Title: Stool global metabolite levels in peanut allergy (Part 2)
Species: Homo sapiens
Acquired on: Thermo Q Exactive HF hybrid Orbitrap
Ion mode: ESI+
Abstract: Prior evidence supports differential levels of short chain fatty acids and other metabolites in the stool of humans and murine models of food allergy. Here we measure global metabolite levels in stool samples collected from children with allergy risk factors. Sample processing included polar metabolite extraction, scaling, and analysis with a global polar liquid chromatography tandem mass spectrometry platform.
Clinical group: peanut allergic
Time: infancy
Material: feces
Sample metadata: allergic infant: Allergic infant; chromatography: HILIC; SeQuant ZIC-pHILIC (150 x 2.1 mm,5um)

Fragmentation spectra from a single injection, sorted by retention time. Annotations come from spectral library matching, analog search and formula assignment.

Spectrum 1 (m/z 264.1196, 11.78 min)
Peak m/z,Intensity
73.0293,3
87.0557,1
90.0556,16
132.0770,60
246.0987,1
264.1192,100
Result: Likely formula C9H17N3O6 ([M+H]+, ion C9H18N3O6+). Confidence 0.93.
Peaks: m/z 73.0293 C3H5O2+; m/z 90.0556 C3H8NO2+; m/z 132.0770 C4H10N3O2+; m/z 264.1192 C9H18N3O6+ (precursor)
Chance of each structure for C9H17N3O6 [M+H]+: Creatine riboside, CN(CC(=O)O)C(N)=NC1OC(CO)C(O)C1O (0.35); CN(CC(=O)OC1OCC(O)C(O)C1O)C(=N)N (in silico) (0.03); something else (0.62)

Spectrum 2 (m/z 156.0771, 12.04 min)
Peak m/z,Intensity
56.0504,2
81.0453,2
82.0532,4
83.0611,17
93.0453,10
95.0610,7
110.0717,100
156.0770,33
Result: [M+H]+ of histidine (C6H9N3O2); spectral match. NC(Cc1cnc[nH]1)C(=O)O.
Peaks: m/z 56.0504 C3H6N+; m/z 81.0453 C4H5N2+ (*Cc1cnc[nH]1); m/z 83.0611 C4H7N2+ (*Cc1cnc[nH]1); m/z 93.0453 C5H5N2+ (loss of CH5NO2); m/z 95.0610 C5H7N2+ (loss of CH3NO2); m/z 110.0717 C5H8N3+ histidine immonium; m/z 156.0770 C6H10N3O2+ (precursor)

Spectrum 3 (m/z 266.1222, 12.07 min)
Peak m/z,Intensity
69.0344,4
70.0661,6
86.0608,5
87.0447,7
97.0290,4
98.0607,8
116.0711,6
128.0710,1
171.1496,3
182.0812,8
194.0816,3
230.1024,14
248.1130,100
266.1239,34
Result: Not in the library, but it fragments like a known compound (O=CC(NCC(O)CO)C(O)C(O)C(O)CO) offset by +12.0000 = +C. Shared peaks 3, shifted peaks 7. Ion C10H20NO7+, neutral C10H19NO7. Treat the relationship as a lead only.
Peaks: m/z 86.0608 C4H8NO+; m/z 97.0290 C5H5O2+; m/z 98.0607 C5H8NO+; m/z 116.0711 C5H10NO2+; m/z 128.0710 C6H10NO2+; m/z 182.0812 C9H12NO3+ (loss of CH8O4); m/z 194.0816 C10H12NO3+ (loss of H8O4); m/z 230.1024 C10H16NO5+ (loss of 2 H2O); m/z 248.1130 C10H18NO6+ (loss of H2O); m/z 266.1239 C10H20NO7+ (precursor)

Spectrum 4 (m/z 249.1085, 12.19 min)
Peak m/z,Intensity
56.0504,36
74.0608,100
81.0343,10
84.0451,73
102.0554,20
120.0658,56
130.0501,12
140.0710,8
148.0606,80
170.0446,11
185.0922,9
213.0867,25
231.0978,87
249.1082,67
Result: [M+H]+ of C9H16N2O6. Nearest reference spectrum Glu-Thr, CC(O)C(NC(=O)C(N)CCC(=O)O)C(=O)O; the fit is partial, so an isomer is as likely.
Peaks: m/z 56.0504 C3H6N+; m/z 74.0608 C3H8NO+; m/z 84.0451 C4H6NO+; m/z 102.0554 C4H8NO2+; m/z 120.0658 C4H10NO3+; m/z 130.0501 C5H8NO3+; m/z 140.0710 C7H10NO2+; m/z 185.0922 C8H13N2O3+ (loss of CH2O2 + H2O); m/z 213.0867 C9H13N2O4+ (loss of 2 H2O); m/z 231.0978 C9H15N2O5+ (loss of H2O); m/z 249.1082 C9H17N2O6+ (precursor)

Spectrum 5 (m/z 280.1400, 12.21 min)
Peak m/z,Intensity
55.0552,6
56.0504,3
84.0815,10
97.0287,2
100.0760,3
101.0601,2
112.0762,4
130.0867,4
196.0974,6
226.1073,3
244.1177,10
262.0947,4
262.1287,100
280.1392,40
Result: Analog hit: a known compound | CC(CO)NC(C=O)C(O)C(O)C(O)CO | [M+H]+ | delta +42.0106 | +C2H2O. 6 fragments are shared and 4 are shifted. Ion C11H22NO7+, neutral C11H21NO7. Treat the relationship as a lead only.
Peaks: m/z 84.0815 C5H10N+; m/z 97.0287 C5H5O2+; m/z 100.0760 C5H10NO+; m/z 112.0762 C6H10NO+; m/z 130.0867 C6H12NO2+; m/z 196.0974 C10H14NO3+ (loss of CH8O4); m/z 226.1073 C11H16NO4+ (loss of 3 H2O); m/z 244.1177 C11H18NO5+ (loss of 2 H2O); m/z 262.1287 C11H20NO6+ (loss of H2O); m/z 280.1392 C11H22NO7+ (precursor)

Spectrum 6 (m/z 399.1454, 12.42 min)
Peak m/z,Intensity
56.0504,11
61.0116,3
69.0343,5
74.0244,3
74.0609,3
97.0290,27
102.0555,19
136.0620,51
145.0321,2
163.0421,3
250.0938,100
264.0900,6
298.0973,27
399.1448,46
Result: [M]+, C15H23N6O5S, C[S+](CCC(N)C(=O)O)CC1OC(n2cnc3c(N)ncnc32)C(O)C1O, S-adenosyl-L-methionine [level 2].
Peaks: m/z 56.0504 C3H6N+; m/z 61.0116 C2H5S+; m/z 69.0343 C4H5O+; m/z 74.0244 C2H4NO2+; m/z 74.0609 C3H8NO+; m/z 97.0290 C5H5O2+; m/z 102.0555 C4H8NO2+ (*CCC(N)C(=O)O); m/z 136.0620 C5H6N5+ protonated adenine; m/z 145.0321 C6H9O2S+; m/z 250.0938 C10H12N5O3+ (*CC1OC(n2cnc3c(N)ncnc32)C(O)C1O); m/z 298.0973 C11H16N5O3S+; m/z 399.1448 C15H23N6O5S+ (precursor)

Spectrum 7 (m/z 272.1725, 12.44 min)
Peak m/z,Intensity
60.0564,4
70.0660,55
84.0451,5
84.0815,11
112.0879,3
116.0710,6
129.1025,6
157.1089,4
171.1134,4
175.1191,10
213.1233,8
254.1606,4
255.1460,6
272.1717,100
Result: Likely formula C11H21N5O3 ([M+H]+, ion C11H22N5O3+). Confidence 0.95.
Peaks: m/z 70.0660 C4H8N+; m/z 84.0451 C4H6NO+; m/z 84.0815 C5H10N+; m/z 112.0879 C5H10N3+; m/z 116.0710 C5H10NO2+; m/z 129.1025 C6H13N2O+; m/z 157.1089 C6H13N4O+; m/z 171.1134 C8H15N2O2+; m/z 175.1191 C6H15N4O2+ (loss of C5H7NO); m/z 213.1233 C10H17N2O3+ (loss of CH5N3); m/z 254.1606 C11H20N5O2+ (loss of H2O); m/z 255.1460 C11H19N4O3+ (loss of NH3); m/z 272.1717 C11H22N5O3+ (precursor)
Chance of each structure for C11H21N5O3 [M+H]+: NC(N)=NCCCC(N)C(=O)N1CCCC1C(=O)O (0.40); Prolylarginine, N=C(N)NCCCC(NC(=O)C1CCCN1)C(=O)O (0.07); something else (0.53)

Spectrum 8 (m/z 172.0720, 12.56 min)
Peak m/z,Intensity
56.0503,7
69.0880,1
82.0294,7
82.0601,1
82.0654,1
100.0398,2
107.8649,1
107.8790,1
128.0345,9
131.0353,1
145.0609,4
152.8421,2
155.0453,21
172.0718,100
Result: Composition C6H10N3O3+; not identified further. Confidence 0.99.
Peaks: m/z 56.0503 C3H6N+; m/z 82.0294 C4H4NO+ (loss of C2H6N2O2); m/z 82.0654 C5H8N+ (loss of CH2N2O3); m/z 100.0398 C4H6NO2+ (loss of C2H4N2O); m/z 128.0345 C5H6NO3+ (loss of CH4N2); m/z 145.0609 C5H9N2O3+ (loss of HCN); m/z 155.0453 C6H7N2O3+ (loss of NH3); m/z 172.0718 C6H10N3O3+ (precursor)

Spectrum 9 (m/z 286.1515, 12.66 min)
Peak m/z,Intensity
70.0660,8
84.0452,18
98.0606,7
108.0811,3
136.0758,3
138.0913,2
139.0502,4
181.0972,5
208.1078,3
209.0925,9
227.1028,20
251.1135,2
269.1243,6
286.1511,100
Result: Likely formula C11H19N5O4 ([M+H]+, ion C11H20N5O4+). Confidence 0.98.
Peaks: m/z 70.0660 C4H8N+; m/z 84.0452 C4H6NO+; m/z 98.0606 C5H8NO+; m/z 108.0811 C7H10N+; m/z 136.0758 C8H10NO+; m/z 138.0913 C8H12NO+; m/z 139.0502 C6H7N2O2+; m/z 181.0972 C9H13N2O2+; m/z 208.1078 C10H14N3O2+ (loss of CH6N2O2); m/z 209.0925 C10H13N2O3+ (loss of CH7N3O); m/z 227.1028 C10H15N2O4+ (loss of CH5N3); m/z 251.1135 C11H15N4O3+ (loss of H2O + NH3); m/z 269.1243 C11H17N4O4+ (loss of NH3); m/z 286.1511 C11H20N5O4+ (precursor)
Chance of each structure for C11H19N5O4 [M+H]+: cyclo(L-arginyl-glutamyl), N=C(N)NCCCC1NC(=O)C(CCC(=O)O)NC1=O (0.48); something else (0.52)

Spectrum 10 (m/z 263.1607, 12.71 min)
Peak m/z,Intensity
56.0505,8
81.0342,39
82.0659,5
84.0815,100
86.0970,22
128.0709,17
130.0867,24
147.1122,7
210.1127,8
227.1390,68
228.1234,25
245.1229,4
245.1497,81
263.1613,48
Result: Likely formula C11H22N2O5 ([M+H]+, ion C11H23N2O5+). Likely class: Carboxylic acids and derivatives. Confidence 0.95.
Peaks: m/z 56.0505 C3H6N+; m/z 81.0342 C5H5O+; m/z 82.0659 C5H8N+; m/z 84.0815 C5H10N+; m/z 86.0970 C5H12N+; m/z 128.0709 C6H10NO2+; m/z 130.0867 C6H12NO2+; m/z 210.1127 C11H16NO3+ (loss of 2 H2O + NH3); m/z 227.1390 C11H19N2O3+ (loss of 2 H2O); m/z 228.1234 C11H18NO4+ (loss of H2O + NH3); m/z 245.1497 C11H21N2O4+ (loss of H2O); m/z 263.1613 C11H23N2O5+ (precursor)

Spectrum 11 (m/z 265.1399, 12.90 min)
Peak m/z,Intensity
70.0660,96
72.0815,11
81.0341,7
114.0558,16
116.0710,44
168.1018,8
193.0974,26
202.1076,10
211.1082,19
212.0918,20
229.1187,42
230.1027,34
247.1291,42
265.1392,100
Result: Likely formula C10H20N2O6 ([M+H]+, ion C10H21N2O6+). Confidence 0.94.
Peaks: m/z 70.0660 C4H8N+; m/z 72.0815 C4H10N+; m/z 81.0341 C5H5O+; m/z 114.0558 C5H8NO2+; m/z 116.0710 C5H10NO2+; m/z 168.1018 C9H14NO2+ (loss of CH7NO4); m/z 193.0974 C10H13N2O2+ (loss of H8O4); m/z 202.1076 C9H16NO4+ (loss of CH5NO2); m/z 211.1082 C10H15N2O3+ (loss of 3 H2O); m/z 212.0918 C10H14NO4+ (loss of 2 H2O + NH3); m/z 229.1187 C10H17N2O4+ (loss of 2 H2O); m/z 230.1027 C10H16NO5+ (loss of H2O + NH3); m/z 247.1291 C10H19N2O5+ (loss of H2O); m/z 265.1392 C10H21N2O6+ (precursor)

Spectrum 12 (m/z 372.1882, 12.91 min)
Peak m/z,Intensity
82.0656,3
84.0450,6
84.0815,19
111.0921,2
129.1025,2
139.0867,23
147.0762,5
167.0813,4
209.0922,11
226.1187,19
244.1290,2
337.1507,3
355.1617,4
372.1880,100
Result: Composition C15H26N5O6+; not identified further. Confidence 0.91.
Peaks: m/z 82.0656 C5H8N+; m/z 84.0450 C4H6NO+; m/z 84.0815 C5H10N+; m/z 111.0921 C6H11N2+; m/z 129.1025 C6H13N2O+; m/z 139.0867 C7H11N2O+; m/z 147.0762 C5H11N2O3+; m/z 167.0813 C8H11N2O2+; m/z 209.0922 C10H13N2O3+; m/z 226.1187 C10H16N3O3+; m/z 244.1290 C10H18N3O4+; m/z 337.1507 C15H21N4O5+ (loss of H2O + NH3); m/z 355.1617 C15H23N4O6+ (loss of NH3); m/z 372.1880 C15H26N5O6+ (precursor)

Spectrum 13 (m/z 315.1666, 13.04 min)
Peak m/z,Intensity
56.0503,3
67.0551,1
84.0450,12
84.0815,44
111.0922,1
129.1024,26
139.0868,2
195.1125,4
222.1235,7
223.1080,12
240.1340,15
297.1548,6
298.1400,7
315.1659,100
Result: Composition C13H23N4O5+; not identified further. Confidence 0.94.
Peaks: m/z 56.0503 C3H6N+; m/z 84.0450 C4H6NO+; m/z 84.0815 C5H10N+; m/z 129.1024 C6H13N2O+; m/z 139.0868 C7H11N2O+; m/z 195.1125 C10H15N2O2+; m/z 222.1235 C11H16N3O2+ (loss of C2H7NO3); m/z 223.1080 C11H15N2O3+ (loss of C2H8N2O2); m/z 240.1340 C11H18N3O3+ (loss of C2H5NO2); m/z 297.1548 C13H21N4O4+ (loss of H2O); m/z 298.1400 C13H20N3O5+ (loss of NH3); m/z 315.1659 C13H23N4O5+ (precursor)
Chance of each structure: Glu-Lys-Gly, NCCCCC(NC(=O)C(N)CCC(=O)O)C(=O)NCC(=O)O as [M+H-H2O]+ (0.18); NCCCCC(NC(=O)C1CCC(=O)N1)C(=O)NCC(=O)O as [M+H]+ (in silico) (0.04); something else (0.78)

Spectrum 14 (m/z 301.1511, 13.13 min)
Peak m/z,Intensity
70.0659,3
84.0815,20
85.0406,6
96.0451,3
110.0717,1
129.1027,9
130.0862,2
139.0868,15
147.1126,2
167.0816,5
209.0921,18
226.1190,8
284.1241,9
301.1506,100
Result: Composition C12H21N4O5+; not identified further. Confidence 0.93.
Peaks: m/z 70.0659 C4H8N+; m/z 84.0815 C5H10N+; m/z 85.0406 C3H5N2O+; m/z 96.0451 C5H6NO+; m/z 110.0717 C5H8N3+; m/z 129.1027 C6H13N2O+; m/z 130.0862 C6H12NO2+; m/z 139.0868 C7H11N2O+; m/z 147.1126 C6H15N2O2+; m/z 167.0816 C8H11N2O2+; m/z 209.0921 C10H13N2O3+ (loss of C2H8N2O2); m/z 226.1190 C10H16N3O3+ (loss of C2H5NO2); m/z 284.1241 C12H18N3O5+ (loss of NH3); m/z 301.1506 C12H21N4O5+ (precursor)

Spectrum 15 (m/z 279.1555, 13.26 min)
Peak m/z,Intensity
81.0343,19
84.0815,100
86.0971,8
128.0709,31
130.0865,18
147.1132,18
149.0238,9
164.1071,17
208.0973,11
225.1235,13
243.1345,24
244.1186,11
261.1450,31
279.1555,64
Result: Likely formula C11H22N2O6 ([M+H]+, ion C11H23N2O6+). Confidence 0.96.
Peaks: m/z 81.0343 C5H5O+; m/z 84.0815 C5H10N+; m/z 86.0971 C5H12N+; m/z 128.0709 C6H10NO2+; m/z 130.0865 C6H12NO2+; m/z 147.1132 C6H15N2O2+; m/z 149.0238 C8H5O3+; m/z 164.1071 C10H14NO+; m/z 208.0973 C11H14NO3+ (loss of H9NO3); m/z 225.1235 C11H17N2O3+ (loss of 3 H2O); m/z 243.1345 C11H19N2O4+ (loss of 2 H2O); m/z 244.1186 C11H18NO5+ (loss of H2O + NH3); m/z 261.1450 C11H21N2O5+ (loss of H2O); m/z 279.1555 C11H23N2O6+ (precursor)
Chance of each structure for C11H22N2O6 [M+H]+: NC(CCCCNCC(=O)C(O)C(O)CO)C(=O)O (0.22); NC(CCCCNCC1(O)OCC(O)C1O)C(=O)O (0.22); something else (0.56)

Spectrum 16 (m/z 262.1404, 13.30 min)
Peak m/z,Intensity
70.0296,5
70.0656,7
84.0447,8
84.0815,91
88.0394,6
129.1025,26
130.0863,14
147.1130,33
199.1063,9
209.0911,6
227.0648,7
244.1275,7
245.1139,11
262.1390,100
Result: Likely formula C10H19N3O5 ([M+H]+, ion C10H20N3O5+). Confidence 0.95.
Peaks: m/z 70.0296 C3H4NO+; m/z 70.0656 C4H8N+; m/z 84.0447 C4H6NO+; m/z 84.0815 C5H10N+; m/z 88.0394 C3H6NO2+; m/z 129.1025 C6H13N2O+; m/z 130.0863 C6H12NO2+; m/z 147.1130 C6H15N2O2+; m/z 245.1139 C10H17N2O5+ (loss of NH3); m/z 262.1390 C10H20N3O5+ (precursor)
Chance of each structure for C10H19N3O5 [M+H]+: Aspartylysine, NCCCCC(NC(=O)CC(N)C(=O)O)C(=O)O (0.48); Alpha-Aspartyl-lysine, NCCCCC(NC(=O)C(N)CC(=O)O)C(=O)O (0.03); something else (0.49)

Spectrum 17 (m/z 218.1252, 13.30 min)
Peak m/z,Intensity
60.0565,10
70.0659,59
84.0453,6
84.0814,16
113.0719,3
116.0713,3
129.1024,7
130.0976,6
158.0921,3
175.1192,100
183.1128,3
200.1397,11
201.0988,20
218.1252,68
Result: Likely formula C7H15N5O3 ([M+H]+, ion C7H16N5O3+). Likely class: Carboxylic acids and derivatives. Confidence 0.96.
Peaks: m/z 70.0659 C4H8N+; m/z 84.0453 C4H6NO+; m/z 84.0814 C5H10N+; m/z 129.1024 C6H13N2O+ (loss of CH3N3O2); m/z 130.0976 C5H12N3O+ (loss of C2H4N2O2); m/z 175.1192 C6H15N4O2+ (loss of HNCO); m/z 201.0988 C7H13N4O3+ (loss of NH3); m/z 218.1252 C7H16N5O3+ (precursor)
Chance of each structure for C7H15N5O3 [M+H]+: NC(=O)NC(CCCN=C(N)N)C(=O)O (0.49); something else (0.51)

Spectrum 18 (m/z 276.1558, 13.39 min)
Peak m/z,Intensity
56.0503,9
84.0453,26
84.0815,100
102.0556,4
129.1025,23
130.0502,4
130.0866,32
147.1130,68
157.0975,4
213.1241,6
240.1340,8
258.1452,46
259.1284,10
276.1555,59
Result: Likely formula C11H21N3O5 ([M+H]+, ion C11H22N3O5+). Confidence 0.96.
Peaks: m/z 56.0503 C3H6N+; m/z 84.0453 C4H6NO+; m/z 84.0815 C5H10N+; m/z 129.1025 C6H13N2O+; m/z 130.0502 C5H8NO3+; m/z 130.0866 C6H12NO2+; m/z 147.1130 C6H15N2O2+; m/z 213.1241 C10H17N2O3+ (loss of CH5NO2); m/z 240.1340 C11H18N3O3+ (loss of 2 H2O); m/z 258.1452 C11H20N3O4+ (loss of H2O); m/z 259.1284 C11H19N2O5+ (loss of NH3); m/z 276.1555 C11H22N3O5+ (precursor)
Chance of each structure for C11H21N3O5 [M+H]+: H-Glu-Lys-OH, NCCCCC(NC(=O)C(N)CCC(=O)O)C(=O)O (0.44); gamma-Glutamyllysine, NCCCCC(NC(=O)CCC(N)C(=O)O)C(=O)O (0.20); lysylglutamic acid, NCCCCC(N)C(=O)NC(CCC(=O)O)C(=O)O (0.11); something else (0.25)

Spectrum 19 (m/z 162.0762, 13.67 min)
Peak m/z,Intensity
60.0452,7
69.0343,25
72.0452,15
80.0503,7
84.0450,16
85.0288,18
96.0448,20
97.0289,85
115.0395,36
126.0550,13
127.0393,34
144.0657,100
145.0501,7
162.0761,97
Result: Composition C6H12NO4+; not identified further. Confidence 1.00.
Peaks: m/z 60.0452 C2H6NO+; m/z 69.0343 C4H5O+ (loss of C2H7NO3); m/z 72.0452 C3H6NO+ (loss of C3H6O3); m/z 80.0503 C5H6N+ (loss of CH6O4); m/z 84.0450 C4H6NO+ (loss of C2H6O3); m/z 85.0288 C4H5O2+ (loss of C2H7NO2); m/z 96.0448 C5H6NO+ (loss of CH6O3); m/z 97.0289 C5H5O2+ (loss of CH7NO2); m/z 115.0395 C5H7O3+ (loss of CH5NO); m/z 126.0550 C6H8NO2+ (loss of 2 H2O); m/z 127.0393 C6H7O3+ (loss of H2O + NH3); m/z 144.0657 C6H10NO3+ (loss of H2O); m/z 145.0501 C6H9O4+ (loss of NH3); m/z 162.0761 C6H12NO4+ (precursor)

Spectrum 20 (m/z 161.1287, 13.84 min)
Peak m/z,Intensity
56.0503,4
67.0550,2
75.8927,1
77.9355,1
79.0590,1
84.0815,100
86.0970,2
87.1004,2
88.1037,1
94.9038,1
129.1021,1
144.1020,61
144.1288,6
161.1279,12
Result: Composition C7H17N2O2+; not identified further. Confidence 1.00.
Peaks: m/z 84.0815 C5H10N+ (loss of C2H7NO2); m/z 144.1020 C7H14NO2+ (loss of NH3); m/z 161.1279 C7H17N2O2+ (precursor)

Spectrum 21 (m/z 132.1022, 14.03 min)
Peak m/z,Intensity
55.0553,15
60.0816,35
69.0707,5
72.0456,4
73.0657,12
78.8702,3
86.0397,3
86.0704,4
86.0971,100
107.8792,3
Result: Likely formula C6H13NO2 ([M+H]+, ion C6H14NO2+). Confidence 0.95.
Peaks: m/z 55.0553 C4H7+ (loss of C2H7NO2); m/z 60.0816 C3H10N+ (loss of C3H4O2); m/z 69.0707 C5H9+ (loss of CH5NO2); m/z 73.0657 C4H9O+ (loss of C2H5NO); m/z 86.0971 C5H12N+ (loss of CH2O2)
Chance of each structure for C6H13NO2 [M+H]+: Leucine, CC(C)CC(N)C(=O)O (0.37); Isoleucine, CCC(C)C(N)C(=O)O (0.08); something else (0.55)

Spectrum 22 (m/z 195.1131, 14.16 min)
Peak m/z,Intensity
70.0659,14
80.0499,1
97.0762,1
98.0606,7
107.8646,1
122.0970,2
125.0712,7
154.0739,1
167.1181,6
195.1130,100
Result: Composition C10H15N2O2+; not identified further. Confidence 1.00.
Peaks: m/z 70.0659 C4H8N+; m/z 80.0499 C5H6N+; m/z 98.0606 C5H8NO+ (loss of C5H7NO); m/z 122.0970 C8H12N+ (loss of C2H3NO2); m/z 125.0712 C6H9N2O+ (loss of C4H6O); m/z 167.1181 C9H15N2O+ (loss of CO); m/z 195.1130 C10H15N2O2+ (precursor)
Chance of each structure for C10H14N2O2 [M+H]+: O=C1C2CCCN2C(=O)C2CCCN12 (0.35); C=CCC1NC(=O)C2CCCN2C1=O (0.09); 3,6-bis(prop-2-enyl)piperazine-2,5-dione, C=CCC1NC(=O)C(CC=C)NC1=O (0.03); something else (0.53)

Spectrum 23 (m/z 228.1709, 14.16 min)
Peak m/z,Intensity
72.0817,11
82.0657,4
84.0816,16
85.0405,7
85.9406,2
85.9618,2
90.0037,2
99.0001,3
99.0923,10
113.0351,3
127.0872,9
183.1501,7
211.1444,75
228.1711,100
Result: Composition C11H22N3O2+; not identified further. Likely class: Carboxylic acids and derivatives. Confidence 0.97.
Peaks: m/z 72.0817 C4H10N+; m/z 82.0657 C5H8N+; m/z 84.0816 C5H10N+; m/z 85.0405 C3H5N2O+; m/z 99.0923 C5H11N2+; m/z 113.0351 C4H5N2O2+; m/z 127.0872 C6H11N2O+; m/z 183.1501 C10H19N2O+ (loss of CH3NO); m/z 211.1444 C11H19N2O2+ (loss of NH3); m/z 228.1711 C11H22N3O2+ (precursor)
Chance of each structure for C11H21N3O2 [M+H]+: 3-(4-aminobutyl)-6-propan-2-ylpiperazine-2,5-dione, CC(C)C1NC(=O)C(CCCCN)NC1=O (in silico) (0.10); something else (0.90)

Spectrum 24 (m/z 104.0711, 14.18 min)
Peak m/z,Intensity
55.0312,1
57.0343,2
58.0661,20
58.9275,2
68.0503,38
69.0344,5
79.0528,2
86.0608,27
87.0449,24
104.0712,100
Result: Likely formula C4H9NO2 ([M+H]+, ion C4H10NO2+). Confidence 0.82.
Peaks: m/z 57.0343 C3H5O+ (loss of CH5NO); m/z 58.0661 C3H8N+ (loss of CH2O2); m/z 68.0503 C4H6N+ (loss of 2 H2O); m/z 69.0344 C4H5O+ (loss of H2O + NH3); m/z 86.0608 C4H8NO+ (loss of H2O); m/z 87.0449 C4H7O2+ (loss of NH3); m/z 104.0712 C4H10NO2+ (precursor)

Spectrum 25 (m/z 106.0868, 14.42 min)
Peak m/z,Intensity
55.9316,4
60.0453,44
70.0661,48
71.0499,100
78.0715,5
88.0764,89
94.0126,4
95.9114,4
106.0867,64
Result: Likely formula C4H11NO2 ([M+H]+, ion C4H12NO2+). Confidence 0.94.
Peaks: m/z 60.0453 C2H6NO+ (loss of C2H6O); m/z 70.0661 C4H8N+ (loss of 2 H2O); m/z 71.0499 C4H7O+ (loss of H2O + NH3); m/z 88.0764 C4H10NO+ (loss of H2O); m/z 106.0867 C4H12NO2+ (precursor)
Chance of each structure for C4H11NO2 [M+H]+: 2-aminobutane-1,4-diol, NC(CO)CCO (0.10); 2-Amino-2-methyl-1,3-propanediol, CC(N)(CO)CO (0.10); 3-aminobutane-1,2-diol, CC(N)C(O)CO (0.05); Threoninol, CC(O)C(N)CO (0.04); 2-aminobutane-1,1-diol, CCC(N)C(O)O (0.04); something else (0.67)

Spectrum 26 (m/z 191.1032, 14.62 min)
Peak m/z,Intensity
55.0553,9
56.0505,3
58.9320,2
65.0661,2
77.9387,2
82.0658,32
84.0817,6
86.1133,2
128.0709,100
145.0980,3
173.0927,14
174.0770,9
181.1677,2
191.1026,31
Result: [M+H]+ of 2,6-diaminopimelic acid (C7H14N2O4); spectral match. NC(CCCC(N)C(=O)O)C(=O)O.
Peaks: m/z 55.0553 C4H7+; m/z 56.0505 C3H6N+; m/z 82.0658 C5H8N+; m/z 84.0817 C5H10N+; m/z 128.0709 C6H10NO2+ (loss of CH5NO2); m/z 145.0980 C6H13N2O2+ (loss of CH2O2); m/z 173.0927 C7H13N2O3+ (loss of H2O); m/z 174.0770 C7H12NO4+ (loss of NH3); m/z 191.1026 C7H15N2O4+ (precursor)

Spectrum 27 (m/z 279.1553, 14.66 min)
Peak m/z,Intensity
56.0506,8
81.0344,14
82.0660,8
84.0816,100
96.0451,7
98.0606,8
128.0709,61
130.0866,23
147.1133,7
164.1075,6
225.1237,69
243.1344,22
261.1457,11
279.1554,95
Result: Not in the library, but it fragments like fructosyl-lysine (NC(CCCCNCC(=O)C(O)C(O)C(O)CO)C(=O)O) offset by -30.0106 = -CH2O. 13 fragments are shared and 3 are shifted. Ion C11H23N2O6+, neutral C11H22N2O6. The link is tentative.
Peaks: m/z 81.0344 C5H5O+; m/z 82.0660 C5H8N+; m/z 84.0816 C5H10N+; m/z 96.0451 C5H6NO+; m/z 98.0606 C5H8NO+; m/z 128.0709 C6H10NO2+; m/z 130.0866 C6H12NO2+; m/z 147.1133 C6H15N2O2+; m/z 164.1075 C10H14NO+; m/z 225.1237 C11H17N2O3+ (loss of 3 H2O); m/z 243.1344 C11H19N2O4+ (loss of 2 H2O); m/z 261.1457 C11H21N2O5+ (loss of H2O); m/z 279.1554 C11H23N2O6+ (precursor)

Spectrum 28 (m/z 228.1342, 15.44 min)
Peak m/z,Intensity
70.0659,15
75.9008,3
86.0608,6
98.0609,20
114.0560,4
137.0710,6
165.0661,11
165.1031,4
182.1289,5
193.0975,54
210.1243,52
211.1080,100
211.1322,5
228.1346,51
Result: Composition C10H18N3O3+; not identified further. Confidence 0.98.
Peaks: m/z 70.0659 C4H8N+; m/z 86.0608 C4H8NO+; m/z 98.0609 C5H8NO+; m/z 137.0710 C7H9N2O+ (loss of C3H9NO2); m/z 165.0661 C8H9N2O2+ (loss of C2H9NO); m/z 182.1289 C9H16N3O+ (loss of CH2O2); m/z 193.0975 C10H13N2O2+ (loss of H2O + NH3); m/z 210.1243 C10H16N3O2+ (loss of H2O); m/z 211.1080 C10H15N2O3+ (loss of NH3); m/z 228.1346 C10H18N3O3+ (precursor)

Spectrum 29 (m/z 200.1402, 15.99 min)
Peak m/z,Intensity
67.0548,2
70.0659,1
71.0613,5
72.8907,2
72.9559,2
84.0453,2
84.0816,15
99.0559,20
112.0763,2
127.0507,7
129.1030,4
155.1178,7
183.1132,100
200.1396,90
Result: Composition C9H18N3O2+; not identified further. Confidence 0.99.
Peaks: m/z 71.0613 C3H7N2+; m/z 84.0816 C5H10N+; m/z 99.0559 C4H7N2O+; m/z 127.0507 C5H7N2O2+ (loss of C4H11N); m/z 155.1178 C8H15N2O+ (loss of CH3NO); m/z 183.1132 C9H15N2O2+ (loss of NH3); m/z 200.1396 C9H18N3O2+ (precursor)
Chance of each structure for C9H17N3O2 [M+H]+: 3-(4-aminobutyl)-6-methylpiperazine-2,5-dione, CC1NC(=O)C(CCCCN)NC1=O (0.27); something else (0.73)

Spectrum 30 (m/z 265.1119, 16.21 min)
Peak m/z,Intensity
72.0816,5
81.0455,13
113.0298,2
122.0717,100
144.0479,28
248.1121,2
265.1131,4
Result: Composition C12H17N4OS+; not identified further. Likely class: Diazines. Confidence 1.00.
Peaks: m/z 72.0816 C4H10N+; m/z 81.0455 C4H5N2+; m/z 122.0717 C6H8N3+; m/z 144.0479 C6H10NOS+; m/z 265.1131 C12H17N4OS+ (precursor)
